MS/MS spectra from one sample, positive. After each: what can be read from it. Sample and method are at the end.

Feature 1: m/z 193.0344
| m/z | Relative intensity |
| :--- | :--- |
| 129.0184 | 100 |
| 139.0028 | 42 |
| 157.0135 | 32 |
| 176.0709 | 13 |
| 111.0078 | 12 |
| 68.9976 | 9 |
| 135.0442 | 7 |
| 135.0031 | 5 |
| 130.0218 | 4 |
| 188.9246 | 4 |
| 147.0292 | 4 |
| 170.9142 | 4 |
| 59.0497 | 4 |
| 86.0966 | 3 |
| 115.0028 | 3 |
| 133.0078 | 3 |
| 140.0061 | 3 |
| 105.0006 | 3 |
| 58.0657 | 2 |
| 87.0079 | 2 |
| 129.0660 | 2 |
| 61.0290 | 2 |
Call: Level 3: C6H8O7 | [M+H]+ | Citric acid or isomer | O=C(O)CC(O)(CC(=O)O)C(=O)O. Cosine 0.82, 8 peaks. Elutes at 0.4 min.
Peak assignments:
157.0135: C6H5O5+
147.0292: C5H7O5+
129.0184: C5H5O4+
115.0028: C4H3O4+
111.0078: C5H3O3+
87.0079: C3H3O3+
68.9976: C3HO2+

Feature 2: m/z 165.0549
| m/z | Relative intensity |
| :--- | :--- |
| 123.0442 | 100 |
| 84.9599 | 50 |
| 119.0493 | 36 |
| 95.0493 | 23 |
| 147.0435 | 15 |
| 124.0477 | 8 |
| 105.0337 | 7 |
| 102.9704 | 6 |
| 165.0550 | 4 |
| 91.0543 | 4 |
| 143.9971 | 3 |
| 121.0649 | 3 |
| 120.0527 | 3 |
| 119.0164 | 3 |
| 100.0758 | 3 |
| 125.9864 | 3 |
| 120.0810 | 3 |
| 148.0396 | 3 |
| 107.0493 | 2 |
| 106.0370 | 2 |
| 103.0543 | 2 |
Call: The ion is C9H9O3+. Confidence 1.00. Elutes at 0.4 min.
Peak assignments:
165.0550: C9H9O3+ precursor
147.0435: C9H7O2+
123.0442: C7H7O2+
119.0493: C8H7O+
105.0337: C7H5O+
95.0493: C6H7O+
91.0543: C7H7+

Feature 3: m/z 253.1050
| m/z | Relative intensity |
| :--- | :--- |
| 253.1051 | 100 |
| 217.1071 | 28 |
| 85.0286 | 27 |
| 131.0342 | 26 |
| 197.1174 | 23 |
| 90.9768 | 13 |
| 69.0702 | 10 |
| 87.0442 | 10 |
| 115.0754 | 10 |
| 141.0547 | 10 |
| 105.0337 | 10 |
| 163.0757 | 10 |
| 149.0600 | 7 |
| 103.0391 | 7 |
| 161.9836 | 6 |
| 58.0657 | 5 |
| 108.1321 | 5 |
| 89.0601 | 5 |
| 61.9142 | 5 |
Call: Ion C11H18NaO5+, likely [M+Na]+ of C11H18O5; structure open. This ion alone may not settle the call. Confidence 0.92. Elutes at 2.0 min.
Peak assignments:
253.1051: C11H18NaO5+ precursor
217.1071: C10H17O5+
163.0757: C10H11O2+
149.0600: C9H9O2+
141.0547: C7H9O3+
131.0342: C5H7O4+
115.0754: C6H11O2+
105.0337: C7H5O+
103.0391: C4H7O3+
89.0601: C4H9O2+
87.0442: C4H7O2+
85.0286: C4H5O2+
69.0702: C5H9+

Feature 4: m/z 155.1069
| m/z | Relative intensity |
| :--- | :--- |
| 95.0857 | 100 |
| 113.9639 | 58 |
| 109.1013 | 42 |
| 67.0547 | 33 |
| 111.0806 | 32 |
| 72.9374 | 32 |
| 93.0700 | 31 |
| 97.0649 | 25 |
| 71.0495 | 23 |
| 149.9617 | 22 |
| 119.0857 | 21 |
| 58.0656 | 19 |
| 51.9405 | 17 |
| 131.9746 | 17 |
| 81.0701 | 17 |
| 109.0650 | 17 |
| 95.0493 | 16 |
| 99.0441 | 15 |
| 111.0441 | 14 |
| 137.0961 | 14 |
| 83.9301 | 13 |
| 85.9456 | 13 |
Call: The ion is C9H15O2+. Confidence 1.00. Elutes at 2.0 min.
Structure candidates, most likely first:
5-pentyl-3H-furan-2-one, CCCCCC1=CCC(=O)O1 as [M+H]+ (9%)
4-oxononanoic acid, CCCCCC(=O)CCC(=O)O as [M+H-H2O]+ (6%)
something else (85%)
Peak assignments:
137.0961: C9H13O+
119.0857: C9H11+
111.0806: C7H11O+
111.0441: C6H7O2+
109.1013: C8H13+
109.0650: C7H9O+
99.0441: C5H7O2+
97.0649: C6H9O+
95.0857: C7H11+
95.0493: C6H7O+
93.0700: C7H9+
81.0701: C6H9+
71.0495: C4H7O+
67.0547: C5H7+

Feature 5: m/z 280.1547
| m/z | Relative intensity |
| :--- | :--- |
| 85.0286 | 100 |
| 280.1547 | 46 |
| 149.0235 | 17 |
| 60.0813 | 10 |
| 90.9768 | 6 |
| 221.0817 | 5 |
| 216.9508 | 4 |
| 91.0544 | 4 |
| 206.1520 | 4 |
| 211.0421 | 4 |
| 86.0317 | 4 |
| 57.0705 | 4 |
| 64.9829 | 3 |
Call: The ion is C15H22NO4+. Likely class: Fatty Acyls. Confidence 1.00. Elutes at 2.2 min.
Peak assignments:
280.1547: C15H22NO4+ precursor
221.0817: C12H13O4+
149.0235: C8H5O3+
91.0544: C7H7+
85.0286: C4H5O2+
60.0813: C3H10N+

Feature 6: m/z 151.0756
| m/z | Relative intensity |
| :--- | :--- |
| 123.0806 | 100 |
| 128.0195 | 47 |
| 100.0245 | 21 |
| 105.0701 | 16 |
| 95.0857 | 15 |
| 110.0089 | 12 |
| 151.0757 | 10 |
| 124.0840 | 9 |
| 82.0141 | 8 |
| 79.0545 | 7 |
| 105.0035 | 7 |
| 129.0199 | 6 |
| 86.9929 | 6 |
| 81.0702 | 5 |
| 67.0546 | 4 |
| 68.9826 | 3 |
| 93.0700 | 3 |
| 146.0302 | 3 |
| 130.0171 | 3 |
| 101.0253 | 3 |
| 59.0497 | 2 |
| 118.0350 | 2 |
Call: The ion is C9H11O2+. Confidence 0.96. Elutes at 2.3 min.
Peak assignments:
151.0757: C9H11O2+ precursor
123.0806: C8H11O+
105.0701: C8H9+
95.0857: C7H11+
81.0702: C6H9+
79.0545: C6H7+
67.0546: C5H7+

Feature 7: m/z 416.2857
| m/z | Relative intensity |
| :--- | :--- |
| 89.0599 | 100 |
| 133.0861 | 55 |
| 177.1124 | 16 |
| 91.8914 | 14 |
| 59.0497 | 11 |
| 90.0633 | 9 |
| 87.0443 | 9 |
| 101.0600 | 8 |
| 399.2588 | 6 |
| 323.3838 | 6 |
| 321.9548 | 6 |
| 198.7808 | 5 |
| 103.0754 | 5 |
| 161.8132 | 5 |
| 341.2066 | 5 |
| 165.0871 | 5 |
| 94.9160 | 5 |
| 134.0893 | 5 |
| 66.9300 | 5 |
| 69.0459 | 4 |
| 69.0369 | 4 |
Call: Ion C18H42NO9+, likely [M+NH4]+ of C18H38O9; structure open. Likely class: Organooxygen compounds. Confidence 0.95. Elutes at 2.6 min.
Structure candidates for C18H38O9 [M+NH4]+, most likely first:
CC(O)COC(C)COCCOCCOCCOCCOCCOCCO (in silico) (13%)
COCCOCCOCCOCCOCCOCCOCCOCCCO (5%)
COCCOCCOCCOCCOCCOCCOCCOCCOC (5%)
CC(CO)OCC(C)OCCOCCOCCOCCOCCOCCO (in silico) (3%)
something else (74%)
Peak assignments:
399.2588: C18H39O9+
177.1124: C8H17O4+
133.0861: C6H13O3+
103.0754: C5H11O2+
101.0600: C5H9O2+
89.0599: C4H9O2+
87.0443: C4H7O2+
59.0497: C3H7O+

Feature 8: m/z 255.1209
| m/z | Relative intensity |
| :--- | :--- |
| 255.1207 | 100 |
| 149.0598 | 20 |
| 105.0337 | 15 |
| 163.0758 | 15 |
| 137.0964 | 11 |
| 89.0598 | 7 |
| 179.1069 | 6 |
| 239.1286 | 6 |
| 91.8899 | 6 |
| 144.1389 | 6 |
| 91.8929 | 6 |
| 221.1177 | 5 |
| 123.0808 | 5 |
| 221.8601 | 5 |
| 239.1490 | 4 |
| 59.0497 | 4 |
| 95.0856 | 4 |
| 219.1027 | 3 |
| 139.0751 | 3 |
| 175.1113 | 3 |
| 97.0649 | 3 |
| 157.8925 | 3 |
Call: Ion C11H20NaO5+, likely [M+Na]+ of C11H20O5; structure open. This ion alone may not settle the call. Confidence 0.91. Elutes at 2.7 min.
Peak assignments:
255.1207: C11H20NaO5+ precursor
179.1069: C11H15O2+
163.0758: C10H11O2+
149.0598: C9H9O2+
139.0751: C8H11O2+
137.0964: C9H13O+
123.0808: C8H11O+
105.0337: C7H5O+
97.0649: C6H9O+
95.0856: C7H11+
89.0598: C4H9O2+
59.0497: C3H7O+

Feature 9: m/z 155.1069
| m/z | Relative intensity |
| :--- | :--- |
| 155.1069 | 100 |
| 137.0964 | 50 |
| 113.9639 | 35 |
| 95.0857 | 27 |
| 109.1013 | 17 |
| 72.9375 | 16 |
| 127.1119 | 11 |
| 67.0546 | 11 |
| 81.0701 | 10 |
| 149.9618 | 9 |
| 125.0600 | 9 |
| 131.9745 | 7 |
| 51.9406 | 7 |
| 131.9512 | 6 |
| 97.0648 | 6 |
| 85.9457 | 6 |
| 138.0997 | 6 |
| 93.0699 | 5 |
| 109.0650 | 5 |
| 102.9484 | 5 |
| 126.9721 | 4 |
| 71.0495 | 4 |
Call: The ion is C9H15O2+. Confidence 1.00. Elutes at 2.7 min.
Structure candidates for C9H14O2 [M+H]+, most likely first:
5-pentyl-3H-furan-2-one, CCCCCC1=CCC(=O)O1 (22%)
Levodione, CC1CC(=O)CC(C)(C)C1=O (10%)
something else (68%)
Peak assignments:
155.1069: C9H15O2+ precursor
137.0964: C9H13O+
127.1119: C8H15O+
125.0600: C7H9O2+
109.1013: C8H13+
109.0650: C7H9O+
97.0648: C6H9O+
95.0857: C7H11+
93.0699: C7H9+
81.0701: C6H9+
71.0495: C4H7O+
67.0546: C5H7+

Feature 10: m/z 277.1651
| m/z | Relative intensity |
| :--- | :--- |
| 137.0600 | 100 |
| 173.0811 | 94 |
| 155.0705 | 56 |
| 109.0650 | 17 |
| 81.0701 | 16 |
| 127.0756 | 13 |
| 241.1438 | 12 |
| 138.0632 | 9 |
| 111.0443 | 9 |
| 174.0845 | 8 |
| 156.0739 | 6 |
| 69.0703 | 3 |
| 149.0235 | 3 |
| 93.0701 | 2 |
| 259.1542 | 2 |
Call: Ion formula probably C13H25O6+. Confidence 0.82. Elutes at 2.7 min.
Peak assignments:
241.1438: C13H21O4+
173.0811: C8H13O4+
137.0600: C8H9O2+
127.0756: C7H11O2+
111.0443: C6H7O2+
109.0650: C7H9O+
81.0701: C6H9+

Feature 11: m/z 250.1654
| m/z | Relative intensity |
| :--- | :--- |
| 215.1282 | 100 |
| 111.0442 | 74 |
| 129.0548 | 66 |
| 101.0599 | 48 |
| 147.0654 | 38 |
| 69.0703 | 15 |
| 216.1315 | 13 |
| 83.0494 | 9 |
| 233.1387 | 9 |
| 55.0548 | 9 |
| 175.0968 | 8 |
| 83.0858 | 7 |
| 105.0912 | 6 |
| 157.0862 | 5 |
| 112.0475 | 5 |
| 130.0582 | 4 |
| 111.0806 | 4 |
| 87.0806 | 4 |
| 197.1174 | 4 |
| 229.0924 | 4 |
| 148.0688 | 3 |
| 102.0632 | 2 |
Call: The ion is C11H24NO5+. Confidence 1.00. Elutes at 2.9 min.
Peak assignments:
233.1387: C11H21O5+
215.1282: C11H19O4+
197.1174: C11H17O3+
175.0968: C8H15O4+
157.0862: C8H13O3+
147.0654: C6H11O4+
129.0548: C6H9O3+
111.0806: C7H11O+
111.0442: C6H7O2+
105.0912: C5H13O2+
101.0599: C5H9O2+
87.0806: C5H11O+
83.0858: C6H11+
83.0494: C5H7O+
69.0703: C5H9+
55.0548: C4H7+

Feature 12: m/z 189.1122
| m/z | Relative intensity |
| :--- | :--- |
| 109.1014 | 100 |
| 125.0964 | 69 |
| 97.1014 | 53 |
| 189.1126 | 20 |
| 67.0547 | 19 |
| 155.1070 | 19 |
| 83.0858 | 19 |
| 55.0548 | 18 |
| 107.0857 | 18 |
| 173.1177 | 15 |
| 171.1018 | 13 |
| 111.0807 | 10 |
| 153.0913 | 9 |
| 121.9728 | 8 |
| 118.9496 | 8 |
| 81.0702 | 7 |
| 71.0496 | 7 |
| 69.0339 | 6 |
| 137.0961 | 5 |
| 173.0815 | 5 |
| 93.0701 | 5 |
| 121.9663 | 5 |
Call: Ion C9H17O4+, likely [M+H]+ of C9H16O4; structure open. Likely class: Fatty Acyls. Confidence 0.92. Elutes at 2.9 min.
Structure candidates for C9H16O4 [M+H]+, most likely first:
Azelaic acid, O=C(O)CCCCCCCC(=O)O (48%)
3-ethylheptanedioic acid, CCC(CCCC(=O)O)CC(=O)O (3%)
3,4-dimethylheptanedioic acid, CC(CCC(=O)O)C(C)CC(=O)O (3%)
something else (46%)
Peak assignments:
189.1126: C9H17O4+ precursor
173.0815: C8H13O4+
171.1018: C9H15O3+
153.0913: C9H13O2+
125.0964: C8H13O+
111.0807: C7H11O+
109.1014: C8H13+
107.0857: C8H11+
97.1014: C7H13+
93.0701: C7H9+
83.0858: C6H11+
81.0702: C6H9+
71.0496: C4H7O+
69.0339: C4H5O+
67.0547: C5H7+
55.0548: C4H7+

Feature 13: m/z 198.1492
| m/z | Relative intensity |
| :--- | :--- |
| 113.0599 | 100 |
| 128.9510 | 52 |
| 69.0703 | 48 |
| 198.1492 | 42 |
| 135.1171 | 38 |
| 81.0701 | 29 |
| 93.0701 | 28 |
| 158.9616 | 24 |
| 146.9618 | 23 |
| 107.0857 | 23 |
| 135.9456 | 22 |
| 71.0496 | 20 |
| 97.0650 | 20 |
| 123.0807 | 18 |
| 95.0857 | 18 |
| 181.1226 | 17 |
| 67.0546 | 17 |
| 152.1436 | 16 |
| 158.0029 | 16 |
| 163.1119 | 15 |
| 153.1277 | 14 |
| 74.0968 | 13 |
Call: The ion is C11H20NO2+. Confidence 0.90. Elutes at 3.1 min.
Peak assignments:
198.1492: C11H20NO2+ precursor
181.1226: C11H17O2+
163.1119: C11H15O+
153.1277: C10H17O+
152.1436: C10H18N+
135.1171: C10H15+
123.0807: C8H11O+
113.0599: C6H9O2+
107.0857: C8H11+
97.0650: C6H9O+
95.0857: C7H11+
93.0701: C7H9+
81.0701: C6H9+
74.0968: C4H12N+
71.0496: C4H7O+
69.0703: C5H9+
67.0546: C5H7+

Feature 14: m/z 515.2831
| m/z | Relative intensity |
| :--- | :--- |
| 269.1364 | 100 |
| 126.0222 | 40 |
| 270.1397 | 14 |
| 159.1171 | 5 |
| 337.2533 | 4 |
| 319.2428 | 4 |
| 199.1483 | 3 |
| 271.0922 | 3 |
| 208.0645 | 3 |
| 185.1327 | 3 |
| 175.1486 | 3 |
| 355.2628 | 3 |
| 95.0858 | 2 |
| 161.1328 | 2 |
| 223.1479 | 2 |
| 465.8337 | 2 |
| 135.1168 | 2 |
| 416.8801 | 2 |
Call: Ion C24H44NaO10+, likely [2M+Na]+ of C12H22O5; structure open. This ion alone may not settle the call. Confidence 0.92. Elutes at 3.2 min.
Peak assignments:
269.1364: C12H22NaO5+
159.1171: C12H15+

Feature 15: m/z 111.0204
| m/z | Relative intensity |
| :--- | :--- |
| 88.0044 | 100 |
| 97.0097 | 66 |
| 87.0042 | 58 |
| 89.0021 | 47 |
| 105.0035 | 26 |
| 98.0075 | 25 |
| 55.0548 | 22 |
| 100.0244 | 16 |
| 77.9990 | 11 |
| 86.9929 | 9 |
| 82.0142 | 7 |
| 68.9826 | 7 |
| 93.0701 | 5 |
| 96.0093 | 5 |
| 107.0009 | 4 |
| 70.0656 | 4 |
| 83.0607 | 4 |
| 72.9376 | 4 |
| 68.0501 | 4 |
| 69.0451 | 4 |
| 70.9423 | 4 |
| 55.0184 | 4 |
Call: Not annotated. Elutes at 3.5 min.

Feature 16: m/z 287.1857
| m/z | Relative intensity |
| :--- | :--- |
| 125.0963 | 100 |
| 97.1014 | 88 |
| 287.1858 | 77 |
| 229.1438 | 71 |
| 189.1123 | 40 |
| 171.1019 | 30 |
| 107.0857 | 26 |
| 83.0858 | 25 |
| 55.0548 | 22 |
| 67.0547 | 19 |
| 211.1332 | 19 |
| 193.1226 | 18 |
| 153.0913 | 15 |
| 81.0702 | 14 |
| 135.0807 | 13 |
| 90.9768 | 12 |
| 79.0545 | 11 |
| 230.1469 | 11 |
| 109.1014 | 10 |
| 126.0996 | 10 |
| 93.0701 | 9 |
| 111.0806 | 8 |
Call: Ion formula probably C15H27O5+. Confidence 0.76. Elutes at 3.5 min.
Peak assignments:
287.1858: C15H27O5+ precursor
229.1438: C12H21O4+
211.1332: C12H19O3+
193.1226: C12H17O2+
189.1123: C9H17O4+
171.1019: C9H15O3+
153.0913: C9H13O2+
135.0807: C9H11O+
125.0963: C8H13O+
111.0806: C7H11O+
109.1014: C8H13+
107.0857: C8H11+
97.1014: C7H13+
93.0701: C7H9+
83.0858: C6H11+
81.0702: C6H9+
79.0545: C6H7+
67.0547: C5H7+
55.0548: C4H7+

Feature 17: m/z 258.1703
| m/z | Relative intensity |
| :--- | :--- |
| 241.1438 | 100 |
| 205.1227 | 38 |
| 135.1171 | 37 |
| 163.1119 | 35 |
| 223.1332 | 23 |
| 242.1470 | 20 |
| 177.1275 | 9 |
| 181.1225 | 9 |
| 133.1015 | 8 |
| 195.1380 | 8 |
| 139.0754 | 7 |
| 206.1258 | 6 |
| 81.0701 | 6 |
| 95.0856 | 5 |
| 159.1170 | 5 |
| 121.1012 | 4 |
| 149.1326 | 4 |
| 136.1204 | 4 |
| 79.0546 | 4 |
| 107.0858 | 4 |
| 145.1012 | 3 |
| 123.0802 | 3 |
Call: Ion C13H24NO4+, likely [M+NH4]+ of C13H20O4; structure open. Confidence 0.99. Elutes at 3.5 min.
Peak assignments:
241.1438: C13H21O4+
223.1332: C13H19O3+
205.1227: C13H17O2+
195.1380: C12H19O2+
181.1225: C11H17O2+
177.1275: C12H17O+
163.1119: C11H15O+
159.1170: C12H15+
149.1326: C11H17+
139.0754: C8H11O2+
135.1171: C10H15+
133.1015: C10H13+
121.1012: C9H13+
95.0856: C7H11+
81.0701: C6H9+

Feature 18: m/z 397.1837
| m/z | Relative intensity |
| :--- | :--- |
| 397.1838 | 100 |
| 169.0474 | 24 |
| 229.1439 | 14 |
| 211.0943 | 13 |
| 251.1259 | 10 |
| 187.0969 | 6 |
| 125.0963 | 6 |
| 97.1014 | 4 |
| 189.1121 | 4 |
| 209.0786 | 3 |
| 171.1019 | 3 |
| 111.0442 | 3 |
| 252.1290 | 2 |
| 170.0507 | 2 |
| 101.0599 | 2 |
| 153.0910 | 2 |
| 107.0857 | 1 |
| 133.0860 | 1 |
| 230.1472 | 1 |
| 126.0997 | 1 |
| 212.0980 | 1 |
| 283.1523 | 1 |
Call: Ion C18H30NaO8+, likely [M+Na]+ of C18H30O8; structure open. Likely class: Carboxylic acids and derivatives. Confidence 0.98. Elutes at 3.9 min.
Structure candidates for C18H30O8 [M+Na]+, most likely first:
CC(COC(=O)CCCCC(=O)O)OC(=O)CCCCCCCC(=O)O (in silico) (7%)
CC(COC(=O)CCCCCCCC(=O)O)OC(=O)CCCCC(=O)O (in silico) (3%)
something else (90%)
Peak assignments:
397.1838: C18H30NaO8+ precursor
283.1523: C13H24NaO5+
251.1259: C12H20NaO4+
229.1439: C12H21O4+
211.0943: C9H16NaO4+
209.0786: C9H14NaO4+
189.1121: C9H17O4+
187.0969: C9H15O4+
171.1019: C9H15O3+
169.0474: C6H10NaO4+
153.0910: C9H13O2+
133.0860: C6H13O3+
125.0963: C8H13O+
111.0442: C6H7O2+
107.0857: C8H11+
101.0599: C5H9O2+
97.1014: C7H13+

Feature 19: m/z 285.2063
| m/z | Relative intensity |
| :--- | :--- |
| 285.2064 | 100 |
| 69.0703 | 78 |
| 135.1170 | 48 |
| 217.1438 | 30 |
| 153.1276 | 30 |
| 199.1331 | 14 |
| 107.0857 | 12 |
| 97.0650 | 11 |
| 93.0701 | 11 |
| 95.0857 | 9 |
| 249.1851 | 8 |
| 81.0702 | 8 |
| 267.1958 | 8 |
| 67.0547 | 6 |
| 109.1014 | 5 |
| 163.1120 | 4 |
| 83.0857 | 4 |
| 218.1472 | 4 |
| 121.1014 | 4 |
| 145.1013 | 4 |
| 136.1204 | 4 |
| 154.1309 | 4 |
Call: The ion is C16H29O4+. Confidence 0.99. Elutes at 4.3 min.
Peak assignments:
285.2064: C16H29O4+ precursor
267.1958: C16H27O3+
249.1851: C16H25O2+
217.1438: C11H21O4+
199.1331: C11H19O3+
153.1276: C10H17O+
145.1013: C11H13+
135.1170: C10H15+
121.1014: C9H13+
109.1014: C8H13+
107.0857: C8H11+
97.0650: C6H9O+
95.0857: C7H11+
93.0701: C7H9+
83.0857: C6H11+
81.0702: C6H9+
69.0703: C5H9+
67.0547: C5H7+

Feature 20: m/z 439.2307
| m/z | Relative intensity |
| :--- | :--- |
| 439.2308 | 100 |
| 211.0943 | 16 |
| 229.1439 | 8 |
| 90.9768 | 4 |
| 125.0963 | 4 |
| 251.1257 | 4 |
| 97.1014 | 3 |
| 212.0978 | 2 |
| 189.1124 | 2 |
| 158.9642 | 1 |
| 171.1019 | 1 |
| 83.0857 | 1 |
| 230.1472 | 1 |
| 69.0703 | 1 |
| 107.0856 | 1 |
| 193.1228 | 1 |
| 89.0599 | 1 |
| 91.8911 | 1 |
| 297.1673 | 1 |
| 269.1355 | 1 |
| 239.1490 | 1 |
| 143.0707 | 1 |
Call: Ion C21H36NaO8+, likely [M+Na]+ of C21H36O8; structure open. Confidence 0.98. Elutes at 4.4 min.
Structure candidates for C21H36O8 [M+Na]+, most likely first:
9-[2-(8-carboxyoctanoyloxy)propoxy]-9-oxononanoic acid, CC(COC(=O)CCCCCCCC(=O)O)OC(=O)CCCCCCCC(=O)O (50%)
O=C(O)CCCCCCCC(=O)OCCCOC(=O)CCCCCCCC(=O)O (in silico) (3%)
something else (47%)
Peak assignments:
439.2308: C21H36NaO8+ precursor
251.1257: C12H20NaO4+
229.1439: C12H21O4+
211.0943: C9H16NaO4+
189.1124: C9H17O4+
171.1019: C9H15O3+
125.0963: C8H13O+
107.0856: C8H11+
97.1014: C7H13+
83.0857: C6H11+
69.0703: C5H9+

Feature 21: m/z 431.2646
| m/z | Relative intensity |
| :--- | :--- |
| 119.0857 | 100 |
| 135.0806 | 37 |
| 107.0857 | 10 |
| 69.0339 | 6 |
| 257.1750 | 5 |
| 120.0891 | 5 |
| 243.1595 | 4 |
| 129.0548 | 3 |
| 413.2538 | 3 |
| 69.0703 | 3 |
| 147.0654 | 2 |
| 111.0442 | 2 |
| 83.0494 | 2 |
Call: Ion C22H39O8+, likely [M+H]+ of C22H38O8; structure open. Confidence 0.75. Elutes at 4.6 min.
Peak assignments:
257.1750: C14H25O4+
135.0806: C9H11O+
119.0857: C9H11+
107.0857: C8H11+
69.0339: C4H5O+

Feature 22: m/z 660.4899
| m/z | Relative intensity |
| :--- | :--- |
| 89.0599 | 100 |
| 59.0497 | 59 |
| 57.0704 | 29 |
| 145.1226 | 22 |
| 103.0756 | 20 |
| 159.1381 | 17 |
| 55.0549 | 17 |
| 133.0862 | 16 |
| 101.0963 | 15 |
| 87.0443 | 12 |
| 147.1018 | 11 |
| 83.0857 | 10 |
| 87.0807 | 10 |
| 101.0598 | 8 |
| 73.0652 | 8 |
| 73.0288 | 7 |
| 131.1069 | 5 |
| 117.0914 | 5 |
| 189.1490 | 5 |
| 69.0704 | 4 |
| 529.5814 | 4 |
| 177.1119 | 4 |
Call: Ion C32H70NO12+, likely [M+NH4]+ of C32H66O12; structure open. Likely class: Organooxygen compounds. Confidence 0.97. Elutes at 4.6 min.
Peak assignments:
189.1490: C10H21O3+
159.1381: C9H19O2+
147.1018: C7H15O3+
145.1226: C8H17O2+
133.0862: C6H13O3+
131.1069: C7H15O2+
117.0914: C6H13O2+
103.0756: C5H11O2+
101.0963: C6H13O+
101.0598: C5H9O2+
89.0599: C4H9O2+
87.0807: C5H11O+
87.0443: C4H7O2+
83.0857: C6H11+
73.0652: C4H9O+
73.0288: C3H5O2+
69.0704: C5H9+
59.0497: C3H7O+
57.0704: C4H9+
55.0549: C4H7+

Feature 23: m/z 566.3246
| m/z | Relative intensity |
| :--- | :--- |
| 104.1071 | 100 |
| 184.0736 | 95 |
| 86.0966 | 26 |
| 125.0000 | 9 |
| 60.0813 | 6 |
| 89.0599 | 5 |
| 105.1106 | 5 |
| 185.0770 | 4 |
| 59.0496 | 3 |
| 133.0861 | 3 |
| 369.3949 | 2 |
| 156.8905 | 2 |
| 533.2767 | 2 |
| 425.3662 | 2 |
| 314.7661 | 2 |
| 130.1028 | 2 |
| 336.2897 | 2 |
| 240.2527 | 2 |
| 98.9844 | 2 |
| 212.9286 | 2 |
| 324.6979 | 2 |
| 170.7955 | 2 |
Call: The ion is C28H50NNaO7P+. Likely class: Glycerophospholipids. Confidence 0.98. Elutes at 4.8 min.
Peak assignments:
104.1071: C5H14NO+
86.0966: C5H12N+
60.0813: C3H10N+

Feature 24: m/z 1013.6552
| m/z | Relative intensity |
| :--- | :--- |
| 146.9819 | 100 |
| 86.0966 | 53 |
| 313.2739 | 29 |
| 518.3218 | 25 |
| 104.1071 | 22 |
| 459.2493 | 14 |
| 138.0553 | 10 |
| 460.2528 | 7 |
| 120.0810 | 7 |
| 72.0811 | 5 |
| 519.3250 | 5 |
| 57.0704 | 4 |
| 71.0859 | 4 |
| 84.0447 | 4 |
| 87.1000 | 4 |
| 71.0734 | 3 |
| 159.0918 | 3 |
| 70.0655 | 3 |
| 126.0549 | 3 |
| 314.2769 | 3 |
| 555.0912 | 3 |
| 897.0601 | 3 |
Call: The ion is C48H100N2NaO14P2+. Confidence 0.99. Elutes at 5.0 min.
Peak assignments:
518.3218: C24H50NNaO7P+
146.9819: C2H5NaO4P+
138.0553: C7H8NO2+
120.0810: C8H10N+
104.1071: C5H14NO+
86.0966: C5H12N+
72.0811: C4H10N+
71.0859: C5H11+
57.0704: C4H9+

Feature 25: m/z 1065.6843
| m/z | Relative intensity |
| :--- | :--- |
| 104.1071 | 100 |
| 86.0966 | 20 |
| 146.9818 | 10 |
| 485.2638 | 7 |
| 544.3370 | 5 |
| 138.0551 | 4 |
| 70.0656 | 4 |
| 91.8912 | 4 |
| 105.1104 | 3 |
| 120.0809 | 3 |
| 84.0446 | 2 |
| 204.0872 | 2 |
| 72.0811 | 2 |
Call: The ion is C52H104N2NaO14P2+. Likely class: Glycerophospholipids. Confidence 0.99. Elutes at 5.2 min.
Peak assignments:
146.9818: C2H5NaO4P+
138.0551: C7H8NO2+
104.1071: C5H14NO+
86.0966: C5H12N+
70.0656: C4H8N+

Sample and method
Organism or sample type: Mus musculus
Instrument: Q Exactive
Study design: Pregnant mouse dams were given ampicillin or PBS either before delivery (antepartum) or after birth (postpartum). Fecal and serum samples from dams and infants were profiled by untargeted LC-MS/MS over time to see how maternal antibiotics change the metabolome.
Material: serum
Method: C18 positive mode DDA Q Exactive
Title: Maternal Infant Mouse Antibiotics
MassIVE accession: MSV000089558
